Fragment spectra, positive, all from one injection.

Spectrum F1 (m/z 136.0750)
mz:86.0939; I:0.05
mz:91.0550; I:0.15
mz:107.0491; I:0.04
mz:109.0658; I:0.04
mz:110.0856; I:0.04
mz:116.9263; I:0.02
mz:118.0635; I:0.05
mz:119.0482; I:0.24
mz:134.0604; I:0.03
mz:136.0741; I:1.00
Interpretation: The ion is C8H10NO+. Possibly formed in the source. Confidence 1.00. Retention time: 33 s.
Annotated peaks: 91.0550 C7H7+ (CH3NO lost); 107.0491 C7H7O+ (CH3N lost); 118.0635 C8H8N+ (H2O lost); 119.0482 C8H7O+ (NH3 lost); 136.0741 precursor

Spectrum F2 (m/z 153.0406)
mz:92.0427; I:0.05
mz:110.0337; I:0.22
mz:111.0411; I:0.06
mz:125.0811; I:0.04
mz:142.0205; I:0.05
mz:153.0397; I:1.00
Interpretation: Likely formula C5H4N4O2 ([M+H]+, ion C5H5N4O2+). Confidence 0.98. Retention time: 33 s.
Candidates for C5H4N4O2 [M+H]+, with the chance of each: Oxypurinol, O=c1nc2[nH][nH]cc-2c(=O)[nH]1, p=0.34; 7,7a-dihydropyrazolo[3,4-d]pyrimidine-4,6-dione, O=C1NC(=O)C2=CN=NC2N1, p=0.03; other, p=0.63
Annotated peaks: 110.0337 C4H4N3O+ (HNCO lost); 153.0397 precursor

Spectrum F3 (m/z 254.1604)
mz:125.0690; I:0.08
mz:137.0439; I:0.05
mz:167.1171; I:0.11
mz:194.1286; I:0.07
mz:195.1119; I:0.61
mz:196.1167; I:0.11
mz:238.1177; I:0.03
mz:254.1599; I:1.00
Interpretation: The ion is C11H20N5O2+. Class: Carboxylic acids and derivatives. Confidence 1.00. Retention time: 57 s.
Annotated peaks: 137.0439 C5H5N4O+; 167.1171 C9H15N2O+ (C2H5N3O lost); 194.1286 C10H16N3O+ (CH4N2O lost); 195.1119 C10H15N2O2+ (CH5N3 lost); 254.1599 precursor

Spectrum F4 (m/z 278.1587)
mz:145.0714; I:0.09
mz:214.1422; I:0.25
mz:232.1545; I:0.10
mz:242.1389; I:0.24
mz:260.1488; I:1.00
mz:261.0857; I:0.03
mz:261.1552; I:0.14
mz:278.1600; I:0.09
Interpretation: Likely formula C12H23NO6 ([M+H]+, ion C12H24NO6+). Confidence 0.98. Retention time: 65 s.
Annotated peaks: 214.1422 C11H20NO3+ (CH2O2 + H2O lost); 232.1545 C11H22NO4+ (CH2O2 lost); 242.1389 C12H20NO4+ (2 H2O lost); 260.1488 C12H22NO5+ (H2O lost); 278.1600 precursor

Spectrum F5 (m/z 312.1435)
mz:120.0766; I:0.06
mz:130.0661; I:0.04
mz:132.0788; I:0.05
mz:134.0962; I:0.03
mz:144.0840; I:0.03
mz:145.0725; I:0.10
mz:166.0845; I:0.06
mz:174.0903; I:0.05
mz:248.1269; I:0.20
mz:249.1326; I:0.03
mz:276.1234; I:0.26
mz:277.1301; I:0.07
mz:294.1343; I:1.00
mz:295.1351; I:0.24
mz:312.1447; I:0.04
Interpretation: Likely formula C15H21NO6 ([M+H]+, ion C15H22NO6+). Confidence 0.98. Retention time: 124 s.
Candidates for C15H21NO6 [M+H]+, with the chance of each: CC1OC(O)(CNC(Cc2ccccc2)C(=O)O)C(O)C1O (in silico), p=0.14; CC1OC(O)C(NC(Cc2ccccc2)C(=O)O)C(O)C1O (in silico), p=0.03; other, p=0.83
Annotated peaks: 132.0788 C9H10N+; 166.0845 C9H12NO2+; 174.0903 C11H12NO+; 248.1269 C14H18NO3+ (CH2O2 + H2O lost); 276.1234 C15H18NO4+ (2 H2O lost); 294.1343 C15H20NO5+ (H2O lost); 312.1447 precursor

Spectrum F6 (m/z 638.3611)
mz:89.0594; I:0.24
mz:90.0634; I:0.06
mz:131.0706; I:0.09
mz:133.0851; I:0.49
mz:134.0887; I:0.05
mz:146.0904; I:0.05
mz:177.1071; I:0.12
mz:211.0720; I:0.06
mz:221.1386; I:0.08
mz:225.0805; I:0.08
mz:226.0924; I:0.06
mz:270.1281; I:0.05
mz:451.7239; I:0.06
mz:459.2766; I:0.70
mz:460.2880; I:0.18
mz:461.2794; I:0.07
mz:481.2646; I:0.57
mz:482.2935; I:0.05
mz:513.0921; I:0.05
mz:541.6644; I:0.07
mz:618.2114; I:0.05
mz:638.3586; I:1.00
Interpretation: The ion is C26H56NO16+. Class: Organooxygen compounds. Confidence 0.97. Retention time: 164 s.
Annotated peaks: 89.0594 C4H9O2+; 131.0706 C6H11O3+; 133.0851 C6H13O3+; 221.1386 C10H21O5+; 226.0924 C7H16NO7+; 270.1281 C20H16N+; 459.2766 C20H43O11+; 460.2880 C23H42NO8+; 638.3586 precursor

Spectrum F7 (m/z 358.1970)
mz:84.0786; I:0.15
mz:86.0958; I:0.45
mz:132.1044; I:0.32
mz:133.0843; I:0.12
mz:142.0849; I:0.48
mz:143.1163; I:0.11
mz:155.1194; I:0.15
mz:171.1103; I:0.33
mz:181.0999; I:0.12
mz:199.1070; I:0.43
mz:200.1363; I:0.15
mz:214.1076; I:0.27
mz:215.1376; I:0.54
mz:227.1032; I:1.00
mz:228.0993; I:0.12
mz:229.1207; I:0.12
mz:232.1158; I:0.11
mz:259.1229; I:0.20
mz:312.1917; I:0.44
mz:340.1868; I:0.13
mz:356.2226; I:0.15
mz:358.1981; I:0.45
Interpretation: Likely formula C16H27N3O6 ([M+H]+, ion C16H28N3O6+). Class: Carboxylic acids and derivatives. Confidence 0.91. Retention time: 175 s.
Annotated peaks: 86.0958 C5H12N+; 133.0843 C6H13O3+; 142.0849 C7H12NO2+; 143.1163 C7H15N2O+; 181.0999 C14H13+; 199.1070 C9H15N2O3+; 214.1076 C10H16NO4+; 215.1376 C10H19N2O3+; 227.1032 C10H15N2O4+; 228.0993 C14H14NO2+; 229.1207 C15H17O2+; 232.1158 C10H18NO5+; 312.1917 C15H26N3O4+ (CH2O2 lost); 340.1868 C16H26N3O5+ (H2O lost); 358.1981 precursor

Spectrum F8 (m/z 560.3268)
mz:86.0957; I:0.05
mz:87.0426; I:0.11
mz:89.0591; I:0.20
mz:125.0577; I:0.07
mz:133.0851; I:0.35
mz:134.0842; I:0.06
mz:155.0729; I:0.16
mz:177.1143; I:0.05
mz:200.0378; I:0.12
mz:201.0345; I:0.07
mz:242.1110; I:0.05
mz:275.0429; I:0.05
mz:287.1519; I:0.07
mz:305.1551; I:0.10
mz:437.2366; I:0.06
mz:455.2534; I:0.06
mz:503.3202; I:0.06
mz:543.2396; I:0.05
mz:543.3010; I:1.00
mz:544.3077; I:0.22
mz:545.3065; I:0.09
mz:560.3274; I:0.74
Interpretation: Likely formula C24H46O13 ([M+NH4]+, ion C24H50NO13+). Confidence 0.91. Retention time: 176 s.
Candidates for C24H46O13 [M+NH4]+, with the chance of each: OCCOCCOCCOCCOCCOC1COC2C(OCCOCCOCCOCCO)COC12 (in silico), p=0.09; OCCOCCOCCOCCOCCOC=COC=COCCOCCOCCOCCOCCO (in silico), p=0.07; other, p=0.84
Annotated peaks: 87.0426 C4H7O2+; 89.0591 C4H9O2+; 133.0851 C6H13O3+; 200.0378 C4H10NO8+; 543.3010 C24H47O13+ (NH3 lost); 560.3274 precursor

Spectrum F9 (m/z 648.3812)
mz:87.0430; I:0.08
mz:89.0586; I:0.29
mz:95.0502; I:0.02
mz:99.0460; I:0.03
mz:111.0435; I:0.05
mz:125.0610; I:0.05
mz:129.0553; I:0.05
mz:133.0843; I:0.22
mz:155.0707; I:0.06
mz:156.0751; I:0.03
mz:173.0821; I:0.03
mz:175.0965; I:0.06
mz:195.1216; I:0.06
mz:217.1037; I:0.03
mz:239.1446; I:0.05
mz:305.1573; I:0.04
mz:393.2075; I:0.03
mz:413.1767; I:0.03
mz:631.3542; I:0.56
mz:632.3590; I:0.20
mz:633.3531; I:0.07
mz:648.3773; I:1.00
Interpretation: Likely formula C28H54O15 ([M+NH4]+, ion C28H58NO15+). Confidence 0.91. Retention time: 185 s.
Candidates for C28H54O15 [M+NH4]+, with the chance of each: OCCOCCOCCOCCOCCOCCOC1COC2C(OCCOCCOCCOCCOCCO)COC12 (in silico), p=0.08; O=C(O)CCCCC(=O)OCCOCCOCCOCCOCCOCCOCCOCCOCCOCCOCCO, p=0.05; other, p=0.87
Annotated peaks: 87.0430 C4H7O2+; 89.0586 C4H9O2+; 111.0435 C6H7O2+; 129.0553 C6H9O3+; 133.0843 C6H13O3+; 155.0707 C8H11O3+; 175.0965 C8H15O4+; 195.1216 C8H19O5+; 305.1573 C14H25O7+; 631.3542 C28H55O15+ (NH3 lost); 648.3773 precursor

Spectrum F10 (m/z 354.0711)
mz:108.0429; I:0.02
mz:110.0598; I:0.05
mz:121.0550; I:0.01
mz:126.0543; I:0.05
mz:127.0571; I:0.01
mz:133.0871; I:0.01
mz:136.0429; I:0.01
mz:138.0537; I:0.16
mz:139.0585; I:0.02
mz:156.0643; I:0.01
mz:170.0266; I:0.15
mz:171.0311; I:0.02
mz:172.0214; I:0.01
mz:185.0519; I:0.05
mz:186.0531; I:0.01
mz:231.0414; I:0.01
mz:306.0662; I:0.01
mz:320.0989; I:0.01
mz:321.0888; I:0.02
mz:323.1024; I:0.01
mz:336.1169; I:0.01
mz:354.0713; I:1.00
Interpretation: [M+H]+ of 4'-O-Demethyl pantoprazole sulfide (C15H13F2N3O3S); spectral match. COc1c(CSc2nc3ccc(OC(F)F)cc3[nH]2)[nH]ccc1=O. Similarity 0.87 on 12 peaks. Retention time: 213 s.
Annotated peaks: 108.0429 C6H6NO+; 136.0429 C4H10NO2S+; 138.0537 C7H8NO2+ (*Cc1[nH]ccc(=O)c1OC); 306.0662 C14H10F2N3O3+ (CH4S lost); 354.0713 precursor

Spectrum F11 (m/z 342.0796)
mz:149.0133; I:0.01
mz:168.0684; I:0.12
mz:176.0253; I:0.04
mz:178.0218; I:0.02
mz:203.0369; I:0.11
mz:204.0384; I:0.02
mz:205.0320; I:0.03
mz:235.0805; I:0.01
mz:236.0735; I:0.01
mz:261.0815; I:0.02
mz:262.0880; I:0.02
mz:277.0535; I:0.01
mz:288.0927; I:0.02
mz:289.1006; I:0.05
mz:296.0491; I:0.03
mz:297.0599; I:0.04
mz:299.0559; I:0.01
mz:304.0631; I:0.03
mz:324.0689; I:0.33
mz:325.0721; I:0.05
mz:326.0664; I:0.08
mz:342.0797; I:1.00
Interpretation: Putatively alpha-Hydroxymidazolam (C18H13ClFN3O, [M+H]+): c1nc(CO)n2c1CN=C(c1ccccc1F)c1cc(Cl)ccc1-2 Stereochemistry is not determined. Retention time: 222 s.
Annotated peaks: 261.0815 C17H10FN2+ (CH4ClNO lost); 288.0927 C18H11FN3+ (H3ClO lost); 297.0599 C17H11ClFN2+ (CH3NO lost); 324.0689 C18H12ClFN3+ (H2O lost); 342.0797 precursor

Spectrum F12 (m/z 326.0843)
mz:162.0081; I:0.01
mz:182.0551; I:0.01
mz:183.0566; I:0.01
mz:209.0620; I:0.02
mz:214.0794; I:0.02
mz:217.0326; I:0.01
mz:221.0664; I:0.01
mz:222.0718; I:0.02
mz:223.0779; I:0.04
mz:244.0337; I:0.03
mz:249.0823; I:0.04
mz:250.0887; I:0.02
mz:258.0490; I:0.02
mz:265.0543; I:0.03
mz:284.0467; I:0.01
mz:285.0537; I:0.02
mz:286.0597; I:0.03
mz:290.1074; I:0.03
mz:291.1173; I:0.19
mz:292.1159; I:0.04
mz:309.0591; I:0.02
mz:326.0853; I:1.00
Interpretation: C18H13ClFN3, seen as [M+H]+; assigned to Midazolam, Cc1ncc2n1-c1ccc(Cl)cc1C(c1ccccc1F)=NC2. Class: Benzodiazepines. Confidence 0.92. Retention time: 231 s.
Candidates for C18H13ClFN3 [M+H]+, with the chance of each: Midazolam, Cc1ncc2n1-c1ccc(Cl)cc1C(c1ccccc1F)=NC2, p=0.92; other, p=0.08
Annotated peaks: 222.0718 C15H9FN+; 249.0823 C16H10FN2+ (C2H4ClN lost); 290.1074 C18H13FN3+ (HCl lost); 309.0591 C18H11ClFN2+ (NH3 lost); 326.0853 precursor

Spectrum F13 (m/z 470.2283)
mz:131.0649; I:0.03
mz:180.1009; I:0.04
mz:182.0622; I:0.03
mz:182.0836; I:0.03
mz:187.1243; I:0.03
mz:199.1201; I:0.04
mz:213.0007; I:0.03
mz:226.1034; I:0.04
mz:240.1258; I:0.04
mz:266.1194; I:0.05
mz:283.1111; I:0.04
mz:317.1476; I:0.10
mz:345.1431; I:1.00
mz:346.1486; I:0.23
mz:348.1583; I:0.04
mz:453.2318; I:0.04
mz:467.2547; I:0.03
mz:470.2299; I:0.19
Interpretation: Unassigned. Retention time: 237 s.

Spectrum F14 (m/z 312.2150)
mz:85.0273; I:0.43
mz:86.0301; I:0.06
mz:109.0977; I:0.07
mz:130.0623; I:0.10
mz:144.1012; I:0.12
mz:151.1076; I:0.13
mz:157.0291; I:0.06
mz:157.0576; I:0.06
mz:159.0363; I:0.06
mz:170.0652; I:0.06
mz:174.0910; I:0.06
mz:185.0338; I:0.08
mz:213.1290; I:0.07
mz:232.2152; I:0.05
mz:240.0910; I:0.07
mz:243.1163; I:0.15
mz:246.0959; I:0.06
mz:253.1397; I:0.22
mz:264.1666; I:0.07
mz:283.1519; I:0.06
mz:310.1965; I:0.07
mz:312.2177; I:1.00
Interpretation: Level 3: CAR 10:2 | C17H29NO4 | [M+H]+. Retention time: 241 s.
Annotated peaks: 85.0273 C4H5O2+; 144.1012 C7H14NO2+; 312.2177 precursor

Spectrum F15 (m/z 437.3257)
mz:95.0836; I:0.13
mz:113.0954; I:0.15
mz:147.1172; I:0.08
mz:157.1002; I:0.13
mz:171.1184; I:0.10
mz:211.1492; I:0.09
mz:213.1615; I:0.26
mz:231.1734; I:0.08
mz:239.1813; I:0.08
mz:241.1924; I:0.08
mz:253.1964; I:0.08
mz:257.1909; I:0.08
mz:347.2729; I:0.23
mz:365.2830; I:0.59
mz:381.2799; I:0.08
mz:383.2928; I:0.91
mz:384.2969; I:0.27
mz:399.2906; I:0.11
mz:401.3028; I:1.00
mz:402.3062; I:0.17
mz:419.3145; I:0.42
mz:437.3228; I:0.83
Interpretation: The ion is C26H45O5+. Class: Steroids and steroid derivatives. Confidence 0.99. Retention time: 263 s.
Annotated peaks: 113.0954 C7H13O+; 147.1172 C11H15+; 157.1002 C12H13+; 213.1615 C16H21+; 231.1734 C16H23O+; 347.2729 C26H35+ (H10O5 lost); 365.2830 C26H37O+ (H8O4 lost); 383.2928 C26H39O2+ (3 H2O lost); 401.3028 C26H41O3+ (2 H2O lost); 419.3145 C26H43O4+ (H2O lost); 437.3228 precursor

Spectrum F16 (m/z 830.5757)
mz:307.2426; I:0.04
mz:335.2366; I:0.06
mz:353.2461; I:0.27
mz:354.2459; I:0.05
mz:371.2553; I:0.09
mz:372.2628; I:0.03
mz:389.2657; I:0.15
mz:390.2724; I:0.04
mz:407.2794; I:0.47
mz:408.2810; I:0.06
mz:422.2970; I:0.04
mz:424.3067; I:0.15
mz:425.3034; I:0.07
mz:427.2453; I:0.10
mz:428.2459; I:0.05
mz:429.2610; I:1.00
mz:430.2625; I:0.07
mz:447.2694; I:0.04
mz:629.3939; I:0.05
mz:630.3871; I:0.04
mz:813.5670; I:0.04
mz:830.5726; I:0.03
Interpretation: The ion is C48H80NO10+. Another ion of the same compound would help confirm this. Confidence 0.92. Retention time: 270 s.
Annotated peaks: 307.2426 C23H31+; 335.2366 C24H31O+; 353.2461 C24H33O2+; 354.2459 C16H36NO7+; 371.2553 C24H35O3+; 389.2657 C24H37O4+; 424.3067 C24H42NO5+; 425.3034 C28H41O3+; 427.2453 C26H35O5+; 429.2610 C26H37O5+; 830.5726 precursor

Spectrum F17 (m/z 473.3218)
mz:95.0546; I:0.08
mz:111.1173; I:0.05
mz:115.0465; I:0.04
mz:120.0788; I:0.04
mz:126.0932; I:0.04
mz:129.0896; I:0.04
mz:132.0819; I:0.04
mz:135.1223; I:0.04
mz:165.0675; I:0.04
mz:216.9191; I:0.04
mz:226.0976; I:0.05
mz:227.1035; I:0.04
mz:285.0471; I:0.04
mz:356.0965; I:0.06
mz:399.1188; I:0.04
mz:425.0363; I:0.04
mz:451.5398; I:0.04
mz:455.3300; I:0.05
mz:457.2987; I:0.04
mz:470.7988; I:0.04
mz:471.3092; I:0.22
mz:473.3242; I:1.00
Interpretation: No confident match or formula. Retention time: 276 s.

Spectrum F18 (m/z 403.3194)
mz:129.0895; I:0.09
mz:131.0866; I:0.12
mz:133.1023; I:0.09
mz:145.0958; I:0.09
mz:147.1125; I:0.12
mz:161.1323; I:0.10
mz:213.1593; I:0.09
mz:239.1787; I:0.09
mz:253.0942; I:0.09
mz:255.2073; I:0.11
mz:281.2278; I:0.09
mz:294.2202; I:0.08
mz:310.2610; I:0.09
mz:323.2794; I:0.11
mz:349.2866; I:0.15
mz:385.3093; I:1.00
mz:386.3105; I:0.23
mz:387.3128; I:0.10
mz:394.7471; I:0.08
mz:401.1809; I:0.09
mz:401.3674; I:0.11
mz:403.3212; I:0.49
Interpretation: The ion is C26H43O3+. Class: Steroids and steroid derivatives. Confidence 0.92. Retention time: 281 s.
Annotated peaks: 129.0895 C7H13O2+; 161.1323 C12H17+; 255.2073 C19H27+; 349.2866 C26H37+ (3 H2O lost); 385.3093 C26H41O2+ (H2O lost); 403.3212 precursor

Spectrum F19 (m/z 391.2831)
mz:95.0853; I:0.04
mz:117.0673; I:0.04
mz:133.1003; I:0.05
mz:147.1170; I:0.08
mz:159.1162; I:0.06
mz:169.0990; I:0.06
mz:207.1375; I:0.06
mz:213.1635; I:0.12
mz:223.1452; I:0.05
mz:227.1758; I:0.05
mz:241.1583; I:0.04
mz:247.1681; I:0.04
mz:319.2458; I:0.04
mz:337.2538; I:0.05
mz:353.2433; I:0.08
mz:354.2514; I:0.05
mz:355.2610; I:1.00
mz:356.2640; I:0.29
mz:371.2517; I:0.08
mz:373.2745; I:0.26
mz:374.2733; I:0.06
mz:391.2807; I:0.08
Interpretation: Tentative: cholic acid (C24H40O5, [M+H-H2O]+), CC(CCC(=O)O)C1CCC2C3C(O)CC4CC(O)CCC4(C)C3CC(O)C12C, or a close isomer. (Steroids and steroid derivatives). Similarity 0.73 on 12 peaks. Retention time: 286 s.
Annotated peaks: 133.1003 C10H13+; 147.1170 C11H15+; 159.1162 C12H15+; 169.0990 C13H13+; 207.1375 C13H19O2+; 213.1635 C16H21+; 247.1681 C16H23O2+; 355.2610 C24H35O2+ (2 H2O lost); 373.2745 C24H37O3+ (H2O lost); 391.2807 precursor

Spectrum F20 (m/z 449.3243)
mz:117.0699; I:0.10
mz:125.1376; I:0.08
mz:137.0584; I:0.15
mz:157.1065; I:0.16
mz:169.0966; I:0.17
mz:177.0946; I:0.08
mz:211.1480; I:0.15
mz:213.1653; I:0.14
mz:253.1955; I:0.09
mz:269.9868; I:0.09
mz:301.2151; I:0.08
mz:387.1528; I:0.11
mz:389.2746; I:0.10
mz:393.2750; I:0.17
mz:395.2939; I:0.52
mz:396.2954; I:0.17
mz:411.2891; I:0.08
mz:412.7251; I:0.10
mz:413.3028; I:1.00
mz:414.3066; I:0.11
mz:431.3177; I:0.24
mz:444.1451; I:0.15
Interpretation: The ion is C27H45O5+. Confidence 0.97. Retention time: 316 s.
Annotated peaks: 117.0699 C9H9+; 137.0584 C8H9O2+; 211.1480 C16H19+; 301.2151 C20H29O2+; 395.2939 C27H39O2+ (3 H2O lost); 413.3028 C27H41O3+ (2 H2O lost)

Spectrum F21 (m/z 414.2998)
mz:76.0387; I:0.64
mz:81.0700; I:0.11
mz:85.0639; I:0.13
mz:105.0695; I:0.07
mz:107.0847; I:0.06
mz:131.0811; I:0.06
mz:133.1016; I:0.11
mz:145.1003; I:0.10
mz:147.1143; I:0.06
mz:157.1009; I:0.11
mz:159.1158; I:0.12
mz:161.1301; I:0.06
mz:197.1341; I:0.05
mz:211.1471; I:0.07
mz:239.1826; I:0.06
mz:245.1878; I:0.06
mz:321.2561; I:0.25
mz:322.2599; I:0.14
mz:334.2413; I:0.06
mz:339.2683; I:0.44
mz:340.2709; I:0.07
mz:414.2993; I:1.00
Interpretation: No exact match. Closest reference: Ala-HDCA, CC(NC(=O)CCC(C)C1CCC2C3CC(O)C4CC(O)CCC4(C)C3CCC12C)C(=O)O ([M+H-2H2O]+ 428.3159), shifted by -14.0157 (-CH2). That gives C26H40NO3+. The scaffold is a hypothesis. Retention time: 418 s.
Annotated peaks: 76.0387 C2H6NO2+; 81.0700 C6H9+; 85.0639 C5H9O+; 105.0695 C8H9+; 107.0847 C8H11+; 133.1016 C10H13+; 145.1003 C11H13+; 157.1009 C12H13+; 159.1158 C12H15+; 211.1471 C16H19+; 245.1878 C17H25O+; 321.2561 C24H33+ (C2H7NO3 lost); 339.2683 C24H35O+ (C2H5NO2 lost); 414.2993 precursor

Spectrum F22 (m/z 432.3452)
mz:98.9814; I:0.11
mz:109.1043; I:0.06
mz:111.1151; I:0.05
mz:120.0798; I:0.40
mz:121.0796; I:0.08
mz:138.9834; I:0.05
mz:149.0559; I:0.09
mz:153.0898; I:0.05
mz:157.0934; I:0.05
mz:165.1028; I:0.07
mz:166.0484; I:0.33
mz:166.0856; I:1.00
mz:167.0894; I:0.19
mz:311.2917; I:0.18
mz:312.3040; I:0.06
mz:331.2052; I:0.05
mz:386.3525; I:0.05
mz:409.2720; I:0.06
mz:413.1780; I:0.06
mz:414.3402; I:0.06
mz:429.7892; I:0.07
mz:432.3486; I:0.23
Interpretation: The ion is C27H46NO3+. Confidence 0.99. Retention time: 481 s.
Annotated peaks: 111.1151 C8H15+; 120.0798 C8H10N+; 153.0898 C9H13O2+; 166.0484 C8H8NO3+; 166.0856 C9H12NO2+; 311.2917 C20H39O2+; 432.3486 precursor

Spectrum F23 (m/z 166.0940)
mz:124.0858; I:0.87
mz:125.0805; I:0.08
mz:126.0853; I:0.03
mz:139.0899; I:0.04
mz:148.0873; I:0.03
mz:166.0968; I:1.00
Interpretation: No annotation. Retention time: 522 s.

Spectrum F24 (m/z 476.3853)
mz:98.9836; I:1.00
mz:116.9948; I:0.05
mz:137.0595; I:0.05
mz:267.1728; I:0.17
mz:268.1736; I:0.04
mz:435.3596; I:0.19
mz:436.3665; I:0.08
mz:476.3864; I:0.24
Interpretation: The ion is C26H55NO4P+. Confidence 0.97. Retention time: 535 s.
Annotated peaks: 98.9836 H4O4P+; 267.1728 C12H28O4P+; 435.3596 C24H52O4P+ (C2H3N lost); 476.3864 precursor

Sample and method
Organism: Homo sapiens
Instrument: maXis
Study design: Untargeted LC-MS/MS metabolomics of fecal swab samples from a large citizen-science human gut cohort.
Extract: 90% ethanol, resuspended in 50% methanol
Clinical group: unhealthy (not otherwise specified)
Material: feces
Data set: AmericanGut3K dataset
Accession: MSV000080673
